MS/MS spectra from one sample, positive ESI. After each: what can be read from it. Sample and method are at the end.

Spectrum(spectrum=1, precursorMz=782.6078, z="1+", masses=[184.0724, 294.3161, 307.2985, 363.2881, 364.2603, 391.3211, 392.2924, 419.3510, 420.3231, 514.3288, 641.5871, 723.4910, 764.6020, 782.6030], heights=[2, 1, 1, 3, 2, 30, 15, 5, 2, 2, 14, 1, 1, 100], assignment=["C5H15NO4P+", "", "C21H39O+", "C23H39O3+", "C18H39NO4P+", "C25H43O3+", "", "C27H47O3+", "", "C27H49NO6P+", "C43H77O3+", "", "", "precursor"])
Result: Composition C45H85NO7P+; not identified further. Confidence 0.99. RT 7.9 min.

Spectrum(spectrum=2, precursorMz=800.6172, z="1+", masses=[184.0728, 620.6637, 659.5969, 660.6028, 782.7100], heights=[22, 3, 100, 2, 4], assignment=["C5H15NO4P+", "", "C43H79O4+", "", ""])
Result: Composition C45H87NO8P+; not identified further. Likely class: Glycerophospholipids. Confidence 1.00. RT 7.9 min.

Spectrum(spectrum=3, precursorMz=823.6692, z="1+", masses=[640.5997, 683.6022, 764.5935, 823.6670], heights=[11, 1, 23, 100], assignment=["", "", "C43H84NNaO6P+ (loss of C3H9N)", "precursor"])
Result: C46H93N2NaO6P+; most likely C46H93N2O6P as [M+Na]+. No structure assigned. Likely class: Sphingolipids. Confidence 0.99. RT 7.9 min.

Spectrum(spectrum=4, precursorMz=808.6219, z="1+", masses=[184.0728, 294.3156, 307.2981, 361.2727, 389.3066, 392.2927, 417.3369, 420.3257, 484.2798, 540.3448, 611.5445, 623.5040, 667.6041, 752.5587, 790.6060, 808.6333], heights=[1, 1, 1, 5, 3, 12, 22, 2, 1, 2, 2, 1, 8, 13, 1, 100], assignment=["", "", "", "C23H37O3+", "C25H41O3+", "", "C27H45O3+", "", "", "C29H51NO6P+", "", "", "C45H79O3+", "C43H79NO7P+ (loss of C4H8)", "", ""])
Result: C47H87NO7P+; most likely C47H86NO7P as [M+H]+. No structure assigned. Likely class: Glycerophospholipids. Confidence 0.95. RT 8.0 min.

Spectrum(spectrum=5, precursorMz=600.5573, z="1+", masses=[299.2583, 313.2735, 327.2894, 383.3152, 415.2596, 439.3806, 565.5174, 583.5239, 600.5544], heights=[3, 43, 41, 3, 3, 3, 100, 8, 45], assignment=["", "C19H37O3+", "C20H39O3+", "", "", "", "C36H69O4+ (loss of H2O + NH3)", "", "precursor"])
Result: DG 16:0_17:0, C36H70O5, [M+NH4]+; diacylglycerol by its class-specific fragments. RT 8.0 min.

Spectrum(spectrum=6, precursorMz=662.5715, z="1+", masses=[203.1781, 269.2253, 287.2361, 341.3058, 361.2739, 627.5351, 644.6564, 645.5470, 662.5723], heights=[6, 11, 18, 100, 20, 22, 3, 37, 73], assignment=["C15H23+", "C20H29+", "C20H31O+", "C21H41O3+", "C23H37O3+", "C41H71O4+ (loss of H2O + NH3)", "", "C41H73O5+ (loss of NH3)", "precursor"])
Result: Head-group and chain ions give diacylglycerol: DG 18:0_20:4, C41H72O5, [M+NH4]+. RT 8.1 min.

Spectrum(spectrum=7, precursorMz=780.6678, z="1+", masses=[250.2530, 252.2665, 264.2672, 278.2916, 282.2854, 354.3741, 389.3040, 481.3777, 481.3993, 588.5980, 588.6270, 600.6052, 602.6149, 602.6446, 603.5129, 603.5344, 618.6194, 737.5306, 737.5460, 745.6378, 763.6155, 763.6459, 778.1805, 780.6724], heights=[1, 1, 19, 1, 1, 1, 1, 1, 1, 1, 1, 9, 2, 1, 1, 1, 4, 1, 1, 1, 1, 1, 1, 100], assignment=["C17H32N+", "", "C18H34N+", "", "", "C23H48NO+", "C25H41O3+", "", "", "", "", "C41H78NO+", "", "", "", "C39H71O4+", "C41H80NO2+", "", "", "C47H85O6+ (loss of H2O + NH3)", "", "", "", "precursor"])
Result: C47H90NO7+; most likely C47H91NO8 as [M+H-H2O]+. No structure assigned. Confidence 0.96. RT 8.1 min.

Spectrum(spectrum=8, precursorMz=974.7504, z="1+", masses=[264.2674, 614.6214, 632.6349, 650.6430, 794.7033, 812.7001, 835.6941, 914.6434, 914.6740, 956.7418, 974.7528], heights=[12, 11, 76, 14, 4, 2, 2, 2, 5, 92, 100], assignment=["C18H34N+", "C42H80NO+", "C42H82NO2+", "C42H84NO3+", "C52H92NO4+", "", "", "", "", "C54H102NO12+ (loss of H2O)", "precursor"])
Result: C54H104NO13+; most likely C54H103NO13 as [M+H]+. No structure assigned. Confidence 1.00. RT 8.1 min.

Spectrum(spectrum=9, precursorMz=784.6221, z="1+", masses=[184.0733, 264.2678, 313.2733, 339.2917, 364.2599, 365.3026, 390.2770, 392.2931, 393.3355, 395.3524, 420.3228, 421.3697, 446.3376, 516.3449, 518.3627, 544.3758, 586.5920, 599.5033, 604.6050, 643.6042, 766.6520, 784.6224], heights=[1, 1, 1, 2, 3, 1, 5, 7, 15, 11, 1, 7, 1, 1, 1, 1, 1, 2, 2, 11, 5, 100], assignment=["C5H15NO4P+", "C18H34N+", "C19H37O3+", "C24H37N+•", "C18H39NO4P+", "C23H41O3+", "", "", "C25H45O3+", "C25H47O3+", "C22H47NO4P+", "", "C24H49NO4P+", "C27H51NO6P+", "C27H53NO6P+", "", "", "", "C40H78NO2+", "C43H79O3+", "", "precursor"])
Result: Composition C45H87NO7P+; not identified further. Confidence 0.99. RT 8.2 min.

Spectrum(spectrum=10, precursorMz=608.6022, z="1+", masses=[236.2397, 250.2537, 264.2691, 268.2622, 313.1448, 337.2737, 560.5702, 572.5745, 573.5759, 590.5847, 591.5473, 591.5806, 608.5984], heights=[4, 24, 8, 6, 2, 3, 5, 9, 3, 100, 3, 4, 29], assignment=["", "C17H32N+", "C18H34N+", "C17H34NO+", "", "", "", "C39H74NO+ (loss of 2 H2O)", "", "C39H76NO2+ (loss of H2O)", "", "", "precursor"])
Result: C39H78NO3+; most likely C39H77NO3 as [M+H]+. No structure assigned. Likely class: Sphingolipids. Confidence 0.99. RT 8.2 min.

Spectrum(spectrum=11, precursorMz=616.6015, z="1+", masses=[238.2521, 250.2538, 252.2742, 264.2689, 268.2669, 278.2789, 282.2785, 311.0449, 313.2757, 314.2763, 342.3079, 558.1750, 581.4916, 581.5485, 586.5896, 598.5897, 614.6334, 616.6009], heights=[2, 9, 2, 22, 1, 1, 3, 1, 3, 1, 1, 1, 1, 25, 2, 5, 1, 100], assignment=["C16H32N+", "C17H32N+", "", "C18H34N+", "", "", "C18H36NO+", "", "C22H35N+•", "", "", "", "", "", "C40H76NO+ (loss of CH2O)", "C41H76NO+ (loss of H2O)", "", "precursor"])
Result: [M+H-H2O]+ of Cer 41:2;O2, C41H79NO3 (rule-based lipid annotation). RT 8.2 min.

Spectrum(spectrum=12, precursorMz=626.5734, z="1+", masses=[313.2778, 325.2751, 327.2906, 339.2884, 341.3039, 353.3053, 591.5358, 608.6097, 609.5455, 626.5743], heights=[7, 9, 14, 15, 8, 6, 100, 3, 5, 47], assignment=["", "C20H37O3+", "C20H39O3+", "C21H39O3+", "C21H41O3+", "C22H41O3+", "C38H71O4+ (loss of H2O + NH3)", "", "C38H73O5+ (loss of NH3)", "precursor"])
Result: C38H76NO5+; most likely C38H72O5 as [M+NH4]+. No structure assigned. Likely class: Glycerolipids. Confidence 1.00. RT 8.2 min.

Spectrum(spectrum=13, precursorMz=628.5491, z="1+", masses=[127.1117, 183.1762, 262.2535, 309.2818, 315.2888, 328.2827, 339.2945, 340.2903, 342.3082, 355.2847, 383.3152, 411.3470, 439.3750, 467.4133, 495.4405, 495.4680, 509.4417, 523.4760, 551.5022, 593.5420, 610.5969, 611.4738, 611.5491, 611.5750, 628.5447], heights=[1, 1, 1, 1, 1, 1, 1, 2, 1, 6, 17, 21, 7, 18, 3, 1, 1, 1, 1, 8, 1, 1, 1, 1, 100], assignment=["", "", "", "", "", "C19H38NO3+", "", "", "", "C21H39O4+", "C23H43O4+", "C25H47O4+", "", "", "C31H59O4+", "", "", "", "", "", "", "", "", "", "precursor"])
Result: triacylglycerol; TG 34:0; C37H70O6; [M+NH4]+. RT 8.3 min.

Spectrum(spectrum=14, precursorMz=812.6993, z="1+", masses=[252.2693, 264.2685, 282.2801, 602.6248, 614.6243, 616.6400, 632.6339, 650.6456, 794.6867, 812.6973], heights=[3, 15, 4, 4, 22, 5, 58, 11, 100, 19], assignment=["", "C18H34N+", "C18H36NO+", "C41H80NO+", "C42H80NO+", "C42H82NO+", "C42H82NO2+", "C42H84NO3+", "C48H92NO7+ (loss of H2O)", "precursor"])
Result: C48H94NO8+; most likely C48H93NO8 as [M+H]+. No structure assigned. Likely class: Sphingolipids. Confidence 1.00. RT 8.3 min.

Spectrum(spectrum=15, precursorMz=555.5349, z="1+", masses=[313.2734, 537.5250, 555.5376], heights=[84, 100, 35], assignment=["C19H37O3+", "C35H69O3+ (loss of H2O)", "precursor"])
Result: Composition C35H71O4+; not identified further. Likely class: Glycerolipids. Confidence 1.00. RT 8.3 min.

Spectrum(spectrum=16, precursorMz=604.6038, z="1+", masses=[252.2677, 264.2684, 282.2796, 340.3592, 574.5934, 586.5899, 604.5979], heights=[6, 50, 8, 2, 3, 12, 100], assignment=["C17H34N+", "C18H34N+", "C18H36NO+", "", "C39H76NO+ (loss of CH2O)", "C40H76NO+ (loss of H2O)", "precursor"])
Result: Composition C40H78NO2+; not identified further. Likely class: Sphingolipids. Confidence 1.00. RT 8.4 min.

Spectrum(spectrum=17, precursorMz=534.5261, z="1+", masses=[252.2635, 264.2669, 282.2746, 294.2785, 397.0478, 504.5233, 516.5095, 517.3345, 532.8331, 534.5234], heights=[1, 16, 2, 6, 1, 1, 27, 1, 1, 100], assignment=["", "C18H34N+", "", "C19H36NO+", "", "", "", "", "", "precursor"])
Result: Cer 18:1;O2/17:0, C35H69NO3, [M+H-H2O]+; ceramide by its class-specific fragments. RT 8.5 min.

Spectrum(spectrum=18, precursorMz=648.6301, z="1+", masses=[252.2688, 262.2527, 264.2682, 282.2789, 600.6052, 612.6077, 630.6177, 631.5660, 648.6279], heights=[5, 7, 41, 8, 5, 17, 100, 3, 29], assignment=["C17H34N+", "C18H32N+", "C18H34N+", "C18H36NO+", "C41H78NO+ (loss of CH4O2)", "C42H78NO+ (loss of 2 H2O)", "C42H80NO2+ (loss of H2O)", "", "precursor"])
Result: Level 3: Cer 18:1;O2/24:1 | C42H81NO3 | [M+H]+. RT 8.5 min.

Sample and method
Run type: pooled QC
Method: QTOF positive mode
Title: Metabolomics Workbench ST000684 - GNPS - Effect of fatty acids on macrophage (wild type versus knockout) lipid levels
